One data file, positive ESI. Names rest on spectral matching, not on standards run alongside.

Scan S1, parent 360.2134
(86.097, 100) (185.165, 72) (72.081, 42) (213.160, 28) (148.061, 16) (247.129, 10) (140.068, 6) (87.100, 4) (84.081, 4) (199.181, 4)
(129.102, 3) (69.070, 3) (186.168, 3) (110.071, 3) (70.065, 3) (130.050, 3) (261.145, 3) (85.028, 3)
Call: C16H30N3O6+; most likely C16H29N3O6 as [M+H]+. No structure assigned. Likely class: Polypeptides. Estimated probability 0.97. Observed at 0.6 min.
Structure candidates for C16H29N3O6 [M+H]+, most likely first: Ile-Val-Glu, CCC(C)C(N)C(=O)NC(C(=O)NC(CCC(=O)O)C(=O)O)C(C)C 0.48 | Leu-Val-Glu, CC(C)CC(N)C(=O)NC(C(=O)NC(CCC(=O)O)C(=O)O)C(C)C 0.06 | Val-Ile-Glu, CCC(C)C(NC(=O)C(N)C(C)C)C(=O)NC(CCC(=O)O)C(=O)O 0.04 | something else 0.42
Annotated peaks: m/z 247.129 C10H19N2O5+ | m/z 213.160 C11H21N2O2+ | m/z 185.165 C10H21N2O+ | m/z 148.061 C5H10NO4+ | m/z 86.097 C5H12N+ | m/z 84.081 C5H10N+ | m/z 72.081 C4H10N+

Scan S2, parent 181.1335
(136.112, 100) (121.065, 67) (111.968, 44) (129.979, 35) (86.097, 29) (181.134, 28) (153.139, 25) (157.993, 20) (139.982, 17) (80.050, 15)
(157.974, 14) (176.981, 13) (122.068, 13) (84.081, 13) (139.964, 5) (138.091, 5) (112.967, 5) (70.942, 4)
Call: Ion formula C10H17N2O+; adduct and structure open. Estimated probability 0.94. Observed at 1.6 min.
Annotated peaks: m/z 181.134 C10H17N2O+ precursor | m/z 153.139 C9H17N2+ loss of CO | m/z 138.091 C8H12NO+ loss of C2H5N | m/z 136.112 C9H14N+ loss of CH3NO | m/z 121.065 C8H9O+ loss of C2H8N2 | m/z 86.097 C5H12N+ loss of C5H5NO | m/z 84.081 C5H10N+ loss of C5H7NO | m/z 80.050 C5H6N+

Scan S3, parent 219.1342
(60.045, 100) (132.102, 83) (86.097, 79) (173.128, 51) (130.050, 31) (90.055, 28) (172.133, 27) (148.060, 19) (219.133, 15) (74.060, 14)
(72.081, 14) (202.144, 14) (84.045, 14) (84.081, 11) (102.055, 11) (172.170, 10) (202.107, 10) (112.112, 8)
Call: C9H19N2O4+; most likely C9H18N2O4 as [M+H]+. No structure assigned. Likely class: Carboxylic acids and derivatives. Estimated probability 0.99. Observed at 0.6 min.
Annotated peaks: m/z 219.133 C9H19N2O4+ precursor | m/z 202.107 C9H16NO4+ loss of NH3 | m/z 173.128 C8H17N2O2+ loss of CH2O2 | m/z 148.060 C5H10NO4+ loss of C4H9N | m/z 132.102 C6H14NO2+ loss of C3H5NO2 | m/z 130.050 C5H8NO3+ loss of C4H11NO | m/z 112.112 C7H14N+ | m/z 102.055 C4H8NO2+ | m/z 90.055 C3H8NO2+ | m/z 86.097 C5H12N+ | m/z 84.081 C5H10N+ | m/z 84.045 C4H6NO+ | m/z 74.060 C3H8NO+ | m/z 72.081 C4H10N+ | m/z 60.045 C2H6NO+

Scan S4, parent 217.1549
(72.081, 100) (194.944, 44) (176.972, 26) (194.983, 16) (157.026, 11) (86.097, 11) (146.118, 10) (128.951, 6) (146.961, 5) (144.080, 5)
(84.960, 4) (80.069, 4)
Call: C10H21N2O3+; most likely C10H20N2O3 as [M+H]+. No structure assigned. Likely class: Carboxylic acids and derivatives. Estimated probability 0.98. Observed at 1.7 min.
Structure candidates for C10H20N2O3 [M+H]+, most likely first: Valylvaline, CC(C)C(N)C(=O)NC(C(=O)O)C(C)C 0.13 | something else 0.87
Annotated peaks: m/z 146.118 C7H16NO2+ loss of C3H5NO | m/z 86.097 C5H12N+ | m/z 72.081 C4H10N+

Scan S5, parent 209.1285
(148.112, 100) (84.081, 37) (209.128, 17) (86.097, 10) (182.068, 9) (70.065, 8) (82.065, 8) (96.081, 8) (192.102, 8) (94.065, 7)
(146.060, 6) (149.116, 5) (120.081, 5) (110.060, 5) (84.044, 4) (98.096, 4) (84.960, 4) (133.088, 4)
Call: Ion formula C11H17N2O2+; adduct and structure open. Estimated probability 0.95. Observed at 0.5 min.
Annotated peaks: m/z 209.128 C11H17N2O2+ precursor | m/z 192.102 C11H14NO2+ loss of NH3 | m/z 148.112 C10H14N+ loss of CH3NO2 | m/z 146.060 C9H8NO+ loss of C2H9NO | m/z 120.081 C8H10N+ loss of C3H7NO2 | m/z 110.060 C6H8NO+ loss of C5H9NO | m/z 98.096 C6H12N+ | m/z 96.081 C6H10N+ | m/z 94.065 C6H8N+ | m/z 86.097 C5H12N+ | m/z 84.081 C5H10N+ | m/z 84.044 C4H6NO+ | m/z 82.065 C5H8N+ | m/z 70.065 C4H8N+

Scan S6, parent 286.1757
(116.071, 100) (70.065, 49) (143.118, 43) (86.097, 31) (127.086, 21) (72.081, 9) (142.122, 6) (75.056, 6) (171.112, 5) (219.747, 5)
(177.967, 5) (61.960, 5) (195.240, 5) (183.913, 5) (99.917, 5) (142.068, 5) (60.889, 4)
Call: C13H24N3O4+; most likely C13H23N3O4 as [M+H]+. No structure assigned. Likely class: Carboxylic acids and derivatives. Estimated probability 0.96. Observed at 1.3 min.
Structure candidates for C13H23N3O4 [M+H]+, most likely first: Ala-Val-Pro, CC(N)C(=O)NC(C(=O)N1CCCC1C(=O)O)C(C)C 0.51 | Val-Ala-Pro, CC(NC(=O)C(N)C(C)C)C(=O)N1CCCC1C(=O)O 0.04 | CC(C)CC(N)C(=O)NCC(=O)N1CCCC1C(=O)O 0.04 | something else 0.41
Annotated peaks: m/z 143.118 C7H15N2O+ | m/z 142.122 C8H16NO+ | m/z 127.086 C6H11N2O+ | m/z 116.071 C5H10NO2+ | m/z 86.097 C5H12N+ | m/z 75.056 C2H7N2O+ | m/z 72.081 C4H10N+ | m/z 70.065 C4H8N+

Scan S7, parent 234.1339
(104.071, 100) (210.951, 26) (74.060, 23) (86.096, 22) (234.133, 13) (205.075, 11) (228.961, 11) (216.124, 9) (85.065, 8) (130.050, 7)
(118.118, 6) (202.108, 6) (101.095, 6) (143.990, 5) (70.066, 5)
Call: C10H20NO5+; most likely C10H19NO5 as [M+H]+. No structure assigned. Likely class: Carboxylic acids and derivatives. Estimated probability 0.82. Observed at 1.4 min.
Structure candidates for C10H19NO5 [M+H]+, most likely first: Hopantenic acid, CC(C)(CO)C(O)C(=O)NCCCC(=O)O 0.33 | Methyl pantothenate, COC(=O)CCNC(=O)C(O)C(C)(C)CO 0.12 | CC(O)CC(=O)NC1CC(C)OC(O)C1O (in silico) 0.04 | something else 0.51
Annotated peaks: m/z 234.133 C10H20NO5+ precursor | m/z 216.124 C10H18NO4+ loss of H2O | m/z 202.108 C9H16NO4+ loss of CH4O | m/z 130.050 C5H8NO3+ | m/z 104.071 C4H10NO2+ | m/z 86.096 C5H12N+ | m/z 85.065 C5H9O+ | m/z 74.060 C3H8NO+ | m/z 70.066 C4H8N+

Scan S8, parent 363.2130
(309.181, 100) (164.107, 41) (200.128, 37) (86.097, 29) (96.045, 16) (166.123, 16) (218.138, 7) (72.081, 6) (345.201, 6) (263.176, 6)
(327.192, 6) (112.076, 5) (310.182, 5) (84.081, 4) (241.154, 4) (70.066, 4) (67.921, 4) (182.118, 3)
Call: C16H31N2O7+; most likely C16H30N2O7 as [M+H]+. No structure assigned. Estimated probability 0.96. Observed at 0.7 min.
Annotated peaks: m/z 345.201 C16H29N2O6+ loss of H2O | m/z 327.192 C16H27N2O5+ loss of 2 H2O | m/z 309.181 C16H25N2O4+ loss of 3 H2O | m/z 263.176 C15H23N2O2+ | m/z 241.154 C12H21N2O3+ | m/z 218.138 C10H20NO4+ | m/z 200.128 C10H18NO3+ | m/z 166.123 C10H16NO+ | m/z 164.107 C10H14NO+ | m/z 112.076 C6H10NO+ | m/z 96.045 C5H6NO+ | m/z 86.097 C5H12N+ | m/z 84.081 C5H10N+ | m/z 72.081 C4H10N+ | m/z 70.066 C4H8N+

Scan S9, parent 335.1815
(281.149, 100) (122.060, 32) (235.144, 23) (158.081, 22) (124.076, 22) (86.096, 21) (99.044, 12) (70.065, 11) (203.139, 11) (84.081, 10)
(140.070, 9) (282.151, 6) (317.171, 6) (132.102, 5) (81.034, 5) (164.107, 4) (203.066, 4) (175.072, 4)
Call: C14H27N2O7+; most likely C14H26N2O7 as [M+H]+. No structure assigned. Estimated probability 0.71. Observed at 0.6 min.
Annotated peaks: m/z 317.171 C14H25N2O6+ loss of H2O | m/z 281.149 C14H21N2O4+ loss of 3 H2O | m/z 235.144 C13H19N2O2+ | m/z 203.139 C9H19N2O3+ | m/z 164.107 C10H14NO+ | m/z 158.081 C7H12NO3+ | m/z 140.070 C7H10NO2+ | m/z 132.102 C6H14NO2+ | m/z 124.076 C7H10NO+ | m/z 122.060 C7H8NO+ | m/z 99.044 C5H7O2+ | m/z 86.096 C5H12N+ | m/z 84.081 C5H10N+ | m/z 81.034 C5H5O+ | m/z 70.065 C4H8N+

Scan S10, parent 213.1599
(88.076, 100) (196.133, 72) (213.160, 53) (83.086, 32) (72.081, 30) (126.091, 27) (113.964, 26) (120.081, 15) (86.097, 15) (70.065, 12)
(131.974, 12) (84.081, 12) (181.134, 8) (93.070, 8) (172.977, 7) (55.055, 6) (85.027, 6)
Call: Ion formula C11H21N2O2+; adduct and structure open. Estimated probability 1.00. Observed at 0.8 min.
Annotated peaks: m/z 213.160 C11H21N2O2+ precursor | m/z 196.133 C11H18NO2+ loss of NH3 | m/z 181.134 C10H17N2O+ loss of CH4O | m/z 126.091 C7H12NO+ loss of C4H9NO | m/z 120.081 C8H10N+ loss of C3H11NO2 | m/z 93.070 C7H9+ | m/z 88.076 C4H10NO+ | m/z 86.097 C5H12N+ | m/z 84.081 C5H10N+ | m/z 83.086 C6H11+ | m/z 72.081 C4H10N+ | m/z 70.065 C4H8N+ | m/z 55.055 C4H7+

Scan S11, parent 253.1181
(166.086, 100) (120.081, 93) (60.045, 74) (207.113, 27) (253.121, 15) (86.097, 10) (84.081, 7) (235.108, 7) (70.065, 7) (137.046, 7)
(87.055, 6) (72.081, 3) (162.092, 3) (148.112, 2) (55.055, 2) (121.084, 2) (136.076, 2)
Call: [M+H]+ of Ser-phe (C12H16N2O4); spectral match. NC(CO)C(=O)NC(Cc1ccccc1)C(=O)O. (Organic acids and derivatives > Carboxylic acids and derivatives). Observed at 0.7 min.
Annotated peaks: m/z 253.121 C12H17N2O4+ precursor | m/z 235.108 C12H15N2O3+ loss of H2O | m/z 207.113 C11H15N2O2+ loss of CH2O2 | m/z 166.086 C9H12NO2+ (*NC(Cc1ccccc1)C(=O)O) | m/z 162.092 C10H12NO+ loss of C2H5NO3 | m/z 136.076 C8H10NO+ | m/z 120.081 C8H10N+ phenylalanine immonium | m/z 87.055 C3H7N2O+ | m/z 86.097 C5H12N+ | m/z 84.081 C5H10N+ | m/z 72.081 C4H10N+ | m/z 70.065 C4H8N+ | m/z 60.045 C2H6NO+

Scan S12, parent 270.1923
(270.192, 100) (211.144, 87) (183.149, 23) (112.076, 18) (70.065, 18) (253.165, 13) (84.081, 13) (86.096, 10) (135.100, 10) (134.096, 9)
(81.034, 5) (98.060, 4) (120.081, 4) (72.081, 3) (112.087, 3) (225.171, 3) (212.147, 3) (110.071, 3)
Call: C12H24N5O2+; most likely C12H23N5O2 as [M+H]+. No structure assigned. Likely class: Carboxylic acids and derivatives. Estimated probability 0.92. Observed at 0.7 min.
Structure candidates for C12H23N5O2 [M+H]+, most likely first: cyclo(L-Leu-Arg), CC(C)CC1NC(=O)C(CCCNC(=N)N)NC1=O 0.19 | CCC(C)C1NC(=O)C(CCCNC(=N)N)NC1=O (in silico) 0.07 | something else 0.74
Annotated peaks: m/z 270.192 C12H24N5O2+ precursor | m/z 211.144 C11H19N2O2+ loss of CH5N3 | m/z 183.149 C10H19N2O+ loss of C2H5N3O | m/z 134.096 C9H12N+ | m/z 120.081 C8H10N+ | m/z 112.076 C6H10NO+ | m/z 98.060 C5H8NO+ | m/z 86.096 C5H12N+ | m/z 84.081 C5H10N+ | m/z 81.034 C5H5O+ | m/z 70.065 C4H8N+

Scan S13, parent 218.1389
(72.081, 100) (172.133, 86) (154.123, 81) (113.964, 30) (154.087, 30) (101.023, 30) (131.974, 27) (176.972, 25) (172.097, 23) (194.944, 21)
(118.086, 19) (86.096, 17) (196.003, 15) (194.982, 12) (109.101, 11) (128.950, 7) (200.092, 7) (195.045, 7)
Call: Ion formula C10H20NO4+; adduct and structure open. Likely class: Carboxylic acids and derivatives. Estimated probability 1.00. Observed at 1.0 min.
Annotated peaks: m/z 172.133 C9H18NO2+ loss of CH2O2 | m/z 172.097 C8H14NO3+ loss of C2H6O | m/z 154.123 C9H16NO+ loss of CH2O2 + H2O | m/z 154.087 C8H12NO2+ loss of C2H8O2 | m/z 118.086 C5H12NO2+ | m/z 109.101 C8H13+ | m/z 101.023 C4H5O3+ | m/z 86.096 C5H12N+ | m/z 72.081 C4H10N+

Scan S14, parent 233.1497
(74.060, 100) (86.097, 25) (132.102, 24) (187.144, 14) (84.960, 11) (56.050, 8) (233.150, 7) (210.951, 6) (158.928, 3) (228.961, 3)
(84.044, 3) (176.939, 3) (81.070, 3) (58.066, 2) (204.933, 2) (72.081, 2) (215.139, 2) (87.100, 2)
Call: Ion formula C10H21N2O4+; adduct and structure open. Likely class: Carboxylic acids and derivatives. Estimated probability 1.00. Observed at 1.1 min.
Annotated peaks: m/z 233.150 C10H21N2O4+ precursor | m/z 187.144 C9H19N2O2+ loss of CH2O2 | m/z 132.102 C6H14NO2+ | m/z 86.097 C5H12N+ | m/z 74.060 C3H8NO+ | m/z 56.050 C3H6N+

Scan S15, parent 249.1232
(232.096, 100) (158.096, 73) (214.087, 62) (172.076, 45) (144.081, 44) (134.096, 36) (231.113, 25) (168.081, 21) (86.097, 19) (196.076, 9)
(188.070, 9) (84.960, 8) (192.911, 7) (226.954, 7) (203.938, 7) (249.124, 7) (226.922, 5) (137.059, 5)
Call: C13H17N2O3+; most likely C13H16N2O3 as [M+H]+. No structure assigned. Estimated probability 0.78. Observed at 1.0 min.
Structure candidates for C13H16N2O3 [M+H]+, most likely first: 2-amino-3-[2-(2-hydroxyethyl)-1H-indol-3-yl]propanoic acid, NC(Cc1c(CCO)[nH]c2ccccc12)C(=O)O 0.19 | NC(CC12OCCC1Nc1ccccc12)C(=O)O 0.03 | NC(CC12CCOC1Nc1ccccc12)C(=O)O 0.03 | something else 0.75
Annotated peaks: m/z 249.124 C13H17N2O3+ precursor | m/z 232.096 C13H14NO3+ loss of NH3 | m/z 231.113 C13H15N2O2+ loss of H2O | m/z 214.087 C13H12NO2+ loss of H2O + NH3 | m/z 196.076 C13H10NO+ loss of 2 H2O + NH3 | m/z 188.070 C11H10NO2+ loss of C2H7NO | m/z 172.076 C11H10NO+ loss of C2H7NO2 | m/z 168.081 C12H10N+ loss of CH7NO3 | m/z 158.096 C11H12N+ loss of C2H5NO3 | m/z 144.081 C10H10N+ | m/z 137.059 C8H9O2+ | m/z 134.096 C9H12N+ | m/z 86.097 C5H12N+

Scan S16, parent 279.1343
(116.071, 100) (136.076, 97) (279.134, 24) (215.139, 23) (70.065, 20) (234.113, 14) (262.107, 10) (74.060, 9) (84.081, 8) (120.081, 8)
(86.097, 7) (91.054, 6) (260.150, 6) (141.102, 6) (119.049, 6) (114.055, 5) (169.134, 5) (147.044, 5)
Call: Level 2: tyrosyl-proline | C14H18N2O4 | [M+H]+ | O=C(O)C1CCCN1C(=O)C(N)Cc1ccc(O)cc1. Belongs to Organic acids and derivatives / Carboxylic acids and derivatives. Observed at 0.6 min.
Annotated peaks: m/z 279.134 C14H19N2O4+ precursor | m/z 262.107 C14H16NO4+ loss of NH3 | m/z 234.113 C13H16NO3+ loss of CH3NO | m/z 147.044 C9H7O2+ | m/z 136.076 C8H10NO+ tyrosine immonium | m/z 120.081 C8H10N+ phenylalanine immonium | m/z 119.049 C8H7O+ | m/z 116.071 C5H10NO2+ (*N1CCCC1C(=O)O) | m/z 114.055 C5H8NO2+ (*N1CCCC1C(=O)O) | m/z 91.054 C7H7+ benzyl/tropylium | m/z 86.097 C5H12N+ | m/z 84.081 C5H10N+ | m/z 70.065 C4H8N+ pyrrolinium (proline/pyrrolidine immonium)

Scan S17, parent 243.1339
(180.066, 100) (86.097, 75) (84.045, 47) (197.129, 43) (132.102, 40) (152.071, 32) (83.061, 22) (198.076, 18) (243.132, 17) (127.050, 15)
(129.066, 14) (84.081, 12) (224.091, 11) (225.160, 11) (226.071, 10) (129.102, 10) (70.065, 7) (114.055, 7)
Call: Ion formula C11H19N2O4+; adduct and structure open. Estimated probability 0.99. Observed at 0.6 min.
Annotated peaks: m/z 243.132 C11H19N2O4+ precursor | m/z 198.076 C9H12NO4+ loss of C2H7N | m/z 197.129 C10H17N2O2+ loss of CH2O2 | m/z 180.066 C9H10NO3+ loss of C2H9NO | m/z 152.071 C8H10NO2+ loss of C3H9NO2 | m/z 132.102 C6H14NO2+ | m/z 129.102 C6H13N2O+ | m/z 129.066 C5H9N2O2+ | m/z 127.050 C5H7N2O2+ | m/z 114.055 C5H8NO2+ | m/z 86.097 C5H12N+ | m/z 84.081 C5H10N+ | m/z 84.045 C4H6NO+ | m/z 83.061 C4H7N2+ | m/z 70.065 C4H8N+

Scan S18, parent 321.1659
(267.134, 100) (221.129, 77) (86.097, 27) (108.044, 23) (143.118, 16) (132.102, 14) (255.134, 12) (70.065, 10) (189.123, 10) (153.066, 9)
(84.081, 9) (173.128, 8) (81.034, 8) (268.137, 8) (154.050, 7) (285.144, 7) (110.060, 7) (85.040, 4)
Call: C13H25N2O7+; most likely C13H24N2O7 as [M+H]+. No structure assigned. Estimated probability 0.93. Observed at 0.6 min.
Annotated peaks: m/z 285.144 C13H21N2O5+ loss of 2 H2O | m/z 267.134 C13H19N2O4+ loss of 3 H2O | m/z 255.134 C12H19N2O4+ loss of CH6O3 | m/z 221.129 C12H17N2O2+ | m/z 189.123 C8H17N2O3+ | m/z 173.128 C8H17N2O2+ | m/z 154.050 C7H8NO3+ | m/z 153.066 C7H9N2O2+ | m/z 143.118 C7H15N2O+ | m/z 132.102 C6H14NO2+ | m/z 110.060 C6H8NO+ | m/z 108.044 C6H6NO+ | m/z 86.097 C5H12N+ | m/z 84.081 C5H10N+ | m/z 81.034 C5H5O+ | m/z 70.065 C4H8N+

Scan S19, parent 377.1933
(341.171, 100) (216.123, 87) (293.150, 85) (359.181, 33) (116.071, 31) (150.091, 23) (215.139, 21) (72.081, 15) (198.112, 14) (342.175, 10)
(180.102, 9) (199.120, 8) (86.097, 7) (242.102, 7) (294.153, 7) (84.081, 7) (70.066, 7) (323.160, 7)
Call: C16H29N2O8+; most likely C16H28N2O8 as [M+H]+. No structure assigned. Likely class: Carboxylic acids and derivatives. Estimated probability 0.91. Observed at 0.5 min.
Structure candidates for C16H28N2O8 [M+H]+, most likely first: CC(C)C(NCC(=O)C(O)C(O)C(O)CO)C(=O)N1CCCC1C(=O)O (in silico) 0.09 | CC(C)C(NCC1(O)OC(CO)C(O)C1O)C(=O)N1CCCC1C(=O)O (in silico) 0.05 | something else 0.86
Annotated peaks: m/z 359.181 C16H27N2O7+ loss of H2O | m/z 341.171 C16H25N2O6+ loss of 2 H2O | m/z 323.160 C16H23N2O5+ loss of 3 H2O | m/z 293.150 C15H21N2O4+ loss of CH8O4 | m/z 242.102 C11H16NO5+ | m/z 216.123 C10H18NO4+ | m/z 215.139 C10H19N2O3+ | m/z 198.112 C10H16NO3+ | m/z 180.102 C10H14NO2+ | m/z 150.091 C9H12NO+ | m/z 116.071 C5H10NO2+ | m/z 86.097 C5H12N+ | m/z 84.081 C5H10N+ | m/z 72.081 C4H10N+ | m/z 70.066 C4H8N+

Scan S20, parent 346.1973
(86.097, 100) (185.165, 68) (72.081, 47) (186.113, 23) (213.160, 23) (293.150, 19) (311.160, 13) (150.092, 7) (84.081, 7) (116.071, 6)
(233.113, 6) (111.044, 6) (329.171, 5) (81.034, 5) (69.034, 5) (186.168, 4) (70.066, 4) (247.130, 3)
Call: C15H28N3O6+; most likely C15H27N3O6 as [M+H]+. No structure assigned. Likely class: Polypeptides. Estimated probability 0.98. Observed at 0.5 min.
Structure candidates for C15H27N3O6 [M+H]+, most likely first: Val-Leu-Asp, CC(C)CC(NC(=O)C(N)C(C)C)C(=O)NC(CC(=O)O)C(=O)O 0.07 | Val-Ile-Asp, CCC(C)C(NC(=O)C(N)C(C)C)C(=O)NC(CC(=O)O)C(=O)O 0.04 | something else 0.89
Annotated peaks: m/z 329.171 C15H25N2O6+ loss of NH3 | m/z 311.160 C15H23N2O5+ loss of H2O + NH3 | m/z 293.150 C15H21N2O4+ loss of 2 H2O + NH3 | m/z 233.113 C9H17N2O5+ | m/z 213.160 C11H21N2O2+ | m/z 186.113 C9H16NO3+ | m/z 185.165 C10H21N2O+ | m/z 150.092 C9H12NO+ | m/z 116.071 C5H10NO2+ | m/z 111.044 C6H7O2+ | m/z 86.097 C5H12N+ | m/z 84.081 C5H10N+ | m/z 81.034 C5H5O+ | m/z 72.081 C4H10N+ | m/z 69.034 C4H5O+

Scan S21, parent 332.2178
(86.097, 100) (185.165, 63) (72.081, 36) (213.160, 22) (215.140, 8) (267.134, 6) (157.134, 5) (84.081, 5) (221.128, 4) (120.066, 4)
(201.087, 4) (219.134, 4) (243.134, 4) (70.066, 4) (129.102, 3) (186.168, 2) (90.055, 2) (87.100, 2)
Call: C15H30N3O5+; most likely C15H29N3O5 as [M+H]+. No structure assigned. Estimated probability 0.99. Observed at 0.6 min.
Structure candidates for C15H29N3O5 [M+H]+, most likely first: Leu-Val-Thr, CC(C)CC(N)C(=O)NC(C(=O)NC(C(=O)O)C(C)O)C(C)C 0.09 | Ile-Val-Thr, CCC(C)C(N)C(=O)NC(C(=O)NC(C(=O)O)C(C)O)C(C)C 0.03 | something else 0.88
Annotated peaks: m/z 221.128 C12H17N2O2+ | m/z 215.140 C10H19N2O3+ | m/z 213.160 C11H21N2O2+ | m/z 185.165 C10H21N2O+ | m/z 157.134 C8H17N2O+ | m/z 120.066 C4H10NO3+ | m/z 86.097 C5H12N+ | m/z 84.081 C5H10N+ | m/z 72.081 C4H10N+

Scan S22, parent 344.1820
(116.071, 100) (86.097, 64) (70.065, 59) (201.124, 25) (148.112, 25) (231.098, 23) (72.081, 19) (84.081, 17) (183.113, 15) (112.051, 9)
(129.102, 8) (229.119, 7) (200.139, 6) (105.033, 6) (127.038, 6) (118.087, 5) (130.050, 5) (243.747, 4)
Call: C15H26N3O6+; most likely C15H25N3O6 as [M+H]+. No structure assigned. Likely class: Polypeptides. Estimated probability 0.96. Observed at 0.6 min.
Structure candidates for C15H25N3O6 [M+H]+, most likely first: Ile-Asp-Pro, CCC(C)C(N)C(=O)NC(CC(=O)O)C(=O)N1CCCC1C(=O)O 0.49 | Leu-Asp-Pro, CC(C)CC(N)C(=O)NC(CC(=O)O)C(=O)N1CCCC1C(=O)O 0.11 | something else 0.40
Annotated peaks: m/z 231.098 C9H15N2O5+ | m/z 229.119 C10H17N2O4+ | m/z 201.124 C9H17N2O3+ | m/z 200.139 C9H18N3O2+ | m/z 183.113 C9H15N2O2+ | m/z 148.112 C10H14N+ | m/z 130.050 C5H8NO3+ | m/z 129.102 C6H13N2O+ | m/z 127.038 C6H7O3+ | m/z 118.087 C5H12NO2+ | m/z 116.071 C5H10NO2+ | m/z 112.051 C4H6N3O+ | m/z 105.033 C7H5O+ | m/z 86.097 C5H12N+ | m/z 84.081 C5H10N+ | m/z 72.081 C4H10N+ | m/z 70.065 C4H8N+

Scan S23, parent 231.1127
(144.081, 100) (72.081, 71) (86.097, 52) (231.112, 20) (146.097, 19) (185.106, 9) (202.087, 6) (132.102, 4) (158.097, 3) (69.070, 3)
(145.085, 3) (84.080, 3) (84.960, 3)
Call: C13H15N2O2+; most likely C13H14N2O2 as [M+H]+. No structure assigned. Estimated probability 0.96. Observed at 1.6 min.
Structure candidates for C13H14N2O2 [M+H]+, most likely first: CN1Cc2[nH]c3ccccc3c2CC1C(=O)O 0.15 | Cc1cccc2c3c([nH]c12)CNC(C(=O)O)C3 0.06 | Cc1ccc2[nH]c3c(c2c1)CC(C(=O)O)NC3 0.05 | something else 0.74
Annotated peaks: m/z 231.112 C13H15N2O2+ precursor | m/z 202.087 C12H12NO2+ loss of CH3N | m/z 146.097 C10H12N+ loss of C3H3NO2 | m/z 144.081 C10H10N+ loss of C3H5NO2 | m/z 72.081 C4H10N+

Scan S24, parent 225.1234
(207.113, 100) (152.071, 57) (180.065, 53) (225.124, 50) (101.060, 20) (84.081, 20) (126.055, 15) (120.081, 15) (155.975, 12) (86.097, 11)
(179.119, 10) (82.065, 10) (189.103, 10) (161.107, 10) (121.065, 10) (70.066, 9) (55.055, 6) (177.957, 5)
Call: C11H17N2O3+; most likely C11H16N2O3 as [M+H]+. No structure assigned. Estimated probability 0.71. Observed at 0.6 min.
Annotated peaks: m/z 225.124 C11H17N2O3+ precursor | m/z 207.113 C11H15N2O2+ loss of H2O | m/z 189.103 C11H13N2O+ loss of 2 H2O | m/z 180.065 C9H10NO3+ loss of C2H7N | m/z 179.119 C10H15N2O+ loss of CH2O2 | m/z 161.107 C10H13N2+ loss of CH2O2 + H2O | m/z 152.071 C8H10NO2+ loss of C3H7NO | m/z 126.055 C6H8NO2+ loss of C5H9NO | m/z 121.065 C8H9O+ | m/z 120.081 C8H10N+ | m/z 101.060 C5H9O2+ | m/z 86.097 C5H12N+ | m/z 84.081 C5H10N+ | m/z 82.065 C5H8N+ | m/z 70.066 C4H8N+ | m/z 55.055 C4H7+

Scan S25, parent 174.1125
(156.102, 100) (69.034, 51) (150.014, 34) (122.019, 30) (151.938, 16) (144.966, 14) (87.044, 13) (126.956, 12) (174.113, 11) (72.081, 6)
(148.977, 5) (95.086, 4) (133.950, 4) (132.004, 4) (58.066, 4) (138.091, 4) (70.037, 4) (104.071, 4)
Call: Ion formula C8H16NO3+; adduct and structure open. Estimated probability 0.98. Observed at 1.6 min.
Annotated peaks: m/z 174.113 C8H16NO3+ precursor | m/z 156.102 C8H14NO2+ loss of H2O | m/z 95.086 C7H11+ loss of CH5NO3 | m/z 87.044 C4H7O2+ loss of C4H9NO | m/z 72.081 C4H10N+ | m/z 69.034 C4H5O+

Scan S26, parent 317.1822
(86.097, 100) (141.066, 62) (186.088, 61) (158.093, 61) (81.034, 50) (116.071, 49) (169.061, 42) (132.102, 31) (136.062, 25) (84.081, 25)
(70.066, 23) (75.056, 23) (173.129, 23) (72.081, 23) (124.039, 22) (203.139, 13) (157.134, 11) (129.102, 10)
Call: C13H25N4O5+; most likely C13H24N4O5 as [M+H]+. No structure assigned. Likely class: Polypeptides. Estimated probability 0.96. Observed at 0.6 min.
Structure candidates for C13H24N4O5 [M+H]+, most likely first: Asn-Ala-Ile, CCC(C)C(NC(=O)C(C)NC(=O)C(N)CC(N)=O)C(=O)O 0.11 | Asn-Ala-Leu, CC(C)CC(NC(=O)C(C)NC(=O)C(N)CC(N)=O)C(=O)O 0.11 | something else 0.78
Annotated peaks: m/z 203.139 C9H19N2O3+ | m/z 186.088 C7H12N3O3+ | m/z 173.129 C8H17N2O2+ | m/z 169.061 C7H9N2O3+ | m/z 158.093 C6H12N3O2+ | m/z 157.134 C8H17N2O+ | m/z 141.066 C6H9N2O2+ | m/z 132.102 C6H14NO2+ | m/z 129.102 C6H13N2O+ | m/z 124.039 C6H6NO2+ | m/z 116.071 C5H10NO2+ | m/z 86.097 C5H12N+ | m/z 84.081 C5H10N+ | m/z 81.034 C5H5O+ | m/z 75.056 C2H7N2O+ | m/z 72.081 C4H10N+ | m/z 70.066 C4H8N+

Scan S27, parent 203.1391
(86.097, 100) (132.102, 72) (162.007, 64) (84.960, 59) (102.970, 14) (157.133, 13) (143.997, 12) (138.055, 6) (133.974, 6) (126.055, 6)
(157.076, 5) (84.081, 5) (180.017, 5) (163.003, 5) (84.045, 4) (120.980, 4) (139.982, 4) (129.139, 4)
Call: C9H19N2O3+; most likely C9H18N2O3 as [M+H]+. No structure assigned. Likely class: Carboxylic acids and derivatives. Estimated probability 0.99. Observed at 0.9 min.
Structure candidates for C9H18N2O3 [M+H]+, most likely first: Ala-Ile, CCC(C)C(NC(=O)C(C)N)C(=O)O 0.08 | Ala-Leu, CC(C)CC(NC(=O)C(C)N)C(=O)O 0.06 | something else 0.86
Annotated peaks: m/z 157.133 C8H17N2O+ loss of CH2O2 | m/z 132.102 C6H14NO2+ loss of C3H5NO | m/z 126.055 C6H8NO2+ loss of C3H11NO | m/z 86.097 C5H12N+ | m/z 84.081 C5H10N+ | m/z 84.045 C4H6NO+

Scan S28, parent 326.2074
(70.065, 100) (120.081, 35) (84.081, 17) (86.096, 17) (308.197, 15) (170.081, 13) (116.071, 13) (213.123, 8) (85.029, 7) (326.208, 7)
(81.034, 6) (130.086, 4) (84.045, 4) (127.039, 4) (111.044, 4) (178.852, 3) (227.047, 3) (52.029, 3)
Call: C16H28N3O4+; most likely C16H27N3O4 as [M+H]+. No structure assigned. Estimated probability 0.84. Observed at 0.7 min.
Structure candidates for C16H27N3O4 [M+H]+, most likely first: Ile-Pro-Pro, CCC(C)C(N)C(=O)N1CCCC1C(=O)N1CCCC1C(=O)O 0.18 | Leu-Pro-Pro, CC(C)CC(N)C(=O)N1CCCC1C(=O)N1CCCC1C(=O)O 0.11 | Pro-Ile-Pro, CCC(C)C(NC(=O)C1CCCN1)C(=O)N1CCCC1C(=O)O 0.03 | something else 0.68
Annotated peaks: m/z 326.208 C16H28N3O4+ precursor | m/z 308.197 C16H26N3O3+ loss of H2O | m/z 213.123 C10H17N2O3+ | m/z 170.081 C8H12NO3+ | m/z 120.081 C8H10N+ | m/z 116.071 C5H10NO2+ | m/z 86.096 C5H12N+ | m/z 85.029 C4H5O2+ | m/z 84.081 C5H10N+ | m/z 81.034 C5H5O+ | m/z 70.065 C4H8N+

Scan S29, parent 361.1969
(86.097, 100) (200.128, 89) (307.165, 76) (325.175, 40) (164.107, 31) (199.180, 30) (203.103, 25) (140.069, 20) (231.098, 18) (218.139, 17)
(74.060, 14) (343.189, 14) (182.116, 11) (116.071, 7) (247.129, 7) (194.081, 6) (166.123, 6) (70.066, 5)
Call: C16H29N2O7+; most likely C16H28N2O7 as [M+H]+. No structure assigned. Estimated probability 0.78. Observed at 1.0 min.
Annotated peaks: m/z 325.175 C16H25N2O5+ loss of 2 H2O | m/z 307.165 C16H23N2O4+ loss of 3 H2O | m/z 247.129 C10H19N2O5+ | m/z 231.098 C9H15N2O5+ | m/z 218.139 C10H20NO4+ | m/z 203.103 C8H15N2O4+ | m/z 200.128 C10H18NO3+ | m/z 199.180 C11H23N2O+ | m/z 194.081 C10H12NO3+ | m/z 166.123 C10H16NO+ | m/z 164.107 C10H14NO+ | m/z 116.071 C5H10NO2+ | m/z 86.097 C5H12N+ | m/z 74.060 C3H8NO+ | m/z 70.066 C4H8N+

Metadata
Source: Rattus norvegicus
Instrument: maXis
Study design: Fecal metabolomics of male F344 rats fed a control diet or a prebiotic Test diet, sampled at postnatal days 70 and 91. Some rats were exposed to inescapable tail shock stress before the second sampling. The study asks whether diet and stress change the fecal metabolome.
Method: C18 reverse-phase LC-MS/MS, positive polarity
Material: feces
Study: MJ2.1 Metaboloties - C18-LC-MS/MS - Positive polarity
Tags: MJ2.1 metabolites
